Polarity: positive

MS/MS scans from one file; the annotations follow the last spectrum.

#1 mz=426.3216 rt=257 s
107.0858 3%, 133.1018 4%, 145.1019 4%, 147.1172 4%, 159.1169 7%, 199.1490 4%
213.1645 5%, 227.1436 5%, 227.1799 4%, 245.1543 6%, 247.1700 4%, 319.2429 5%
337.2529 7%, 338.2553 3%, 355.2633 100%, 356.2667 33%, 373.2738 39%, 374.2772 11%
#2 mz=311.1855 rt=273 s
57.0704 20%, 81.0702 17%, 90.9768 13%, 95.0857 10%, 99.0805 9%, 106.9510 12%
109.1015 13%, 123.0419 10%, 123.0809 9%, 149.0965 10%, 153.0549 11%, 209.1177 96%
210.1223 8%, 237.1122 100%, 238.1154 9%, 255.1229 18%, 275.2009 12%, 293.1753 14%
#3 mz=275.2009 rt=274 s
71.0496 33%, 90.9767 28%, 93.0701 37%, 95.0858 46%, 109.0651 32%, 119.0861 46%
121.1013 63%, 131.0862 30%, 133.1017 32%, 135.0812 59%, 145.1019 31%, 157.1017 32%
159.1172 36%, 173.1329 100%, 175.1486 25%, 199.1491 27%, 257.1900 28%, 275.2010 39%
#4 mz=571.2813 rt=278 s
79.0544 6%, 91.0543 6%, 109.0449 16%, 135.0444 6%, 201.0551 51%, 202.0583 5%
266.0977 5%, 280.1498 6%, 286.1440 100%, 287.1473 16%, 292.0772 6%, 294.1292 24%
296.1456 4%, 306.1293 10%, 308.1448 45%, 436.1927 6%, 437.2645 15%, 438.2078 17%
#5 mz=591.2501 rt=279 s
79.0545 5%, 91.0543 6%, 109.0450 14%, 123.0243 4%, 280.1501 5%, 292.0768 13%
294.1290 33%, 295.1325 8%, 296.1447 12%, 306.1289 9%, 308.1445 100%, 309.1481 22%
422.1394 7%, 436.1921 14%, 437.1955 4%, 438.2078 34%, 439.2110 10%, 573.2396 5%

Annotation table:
1 (426.3216): [M+NH4]+, C24H40O5, CC(CCC(=O)O)C1CCC2C3C(O)CC4CC(O)CCC4(C)C3CC(O)C12C, cholic acid [level 2]. Compound class: Lipids and lipid-like molecules / Steroids and steroid derivatives.
Assigned peaks: m/z 107.0858 C8H11+; m/z 133.1018 C10H13+; m/z 145.1019 C11H13+; m/z 147.1172 C11H15+; m/z 159.1169 C12H15+; m/z 199.1490 C15H19+; m/z 213.1645 C16H21+; m/z 227.1436 C16H19O+ (loss of C8H25NO4); m/z 227.1799 C17H23+ (loss of C7H21NO5); m/z 337.2529 C24H33O+ (loss of H11NO4); m/z 355.2633 C24H35O2+ (loss of H9NO3); m/z 373.2738 C24H37O3+ (loss of 2 H2O + NH3)
2 (311.1855): Tentative composition C17H27O5+. (p = 0.88).
Assigned peaks: m/z 57.0704 C4H9+; m/z 81.0702 C6H9+; m/z 95.0857 C7H11+; m/z 99.0805 C6H11O+; m/z 109.1015 C8H13+; m/z 123.0809 C8H11O+ (loss of C9H16O4); m/z 149.0965 C10H13O+ (loss of C7H14O4); m/z 153.0549 C8H9O3+ (loss of C9H18O2); m/z 209.1177 C12H17O3+ (loss of C5H10O2); m/z 237.1122 C13H17O4+ (loss of C4H10O); m/z 255.1229 C13H19O5+ (loss of C4H8); m/z 293.1753 C17H25O4+ (loss of H2O)
3 (275.2009): Composition C18H27O2+; not identified further. (p = 1.00).
Assigned peaks: m/z 71.0496 C4H7O+; m/z 93.0701 C7H9+ (loss of C11H18O2); m/z 95.0858 C7H11+ (loss of C11H16O2); m/z 109.0651 C7H9O+ (loss of C11H18O); m/z 119.0861 C9H11+ (loss of C9H16O2); m/z 121.1013 C9H13+ (loss of C9H14O2); m/z 131.0862 C10H11+ (loss of C8H16O2); m/z 133.1017 C10H13+ (loss of C8H14O2); m/z 135.0812 C9H11O+ (loss of C9H16O); m/z 145.1019 C11H13+ (loss of C7H14O2); m/z 157.1017 C12H13+ (loss of C6H14O2); m/z 159.1172 C12H15+ (loss of C6H12O2); m/z 173.1329 C13H17+ (loss of C5H10O2); m/z 175.1486 C13H19+ (loss of C5H8O2); m/z 199.1491 C15H19+ (loss of C3H8O2); m/z 257.1900 C18H25O+ (loss of H2O); m/z 275.2010 precursor
4 (571.2813): Composition C34H39N2O6+; not identified further. Likely class: Benzodioxoles. (p = 0.92).
Assigned peaks: m/z 79.0544 C6H7+; m/z 91.0543 C7H7+; m/z 135.0444 C8H7O2+; m/z 201.0551 C12H9O3+; m/z 266.0977 C20H12N+; m/z 286.1440 C17H20NO3+; m/z 294.1292 C22H16N+; m/z 306.1293 C23H16N+; m/z 308.1448 C23H18N+; m/z 436.1927 C29H26NO3+ (loss of C5H13NO3); m/z 438.2078 C29H28NO3+ (loss of C5H11NO3)
5 (591.2501): Ion C33H36FN2O7+, likely [M+H]+ of C33H35FN2O7; structure open.
Assigned peaks: m/z 79.0545 C6H7+; m/z 91.0543 C7H7+; m/z 109.0450 C7H6F+; m/z 123.0243 C7H4FO+; m/z 280.1501 C19H19FN+; m/z 422.1394 C24H21FNO5+ (loss of C9H15NO2); m/z 573.2396 C33H34FN2O6+ (loss of H2O)
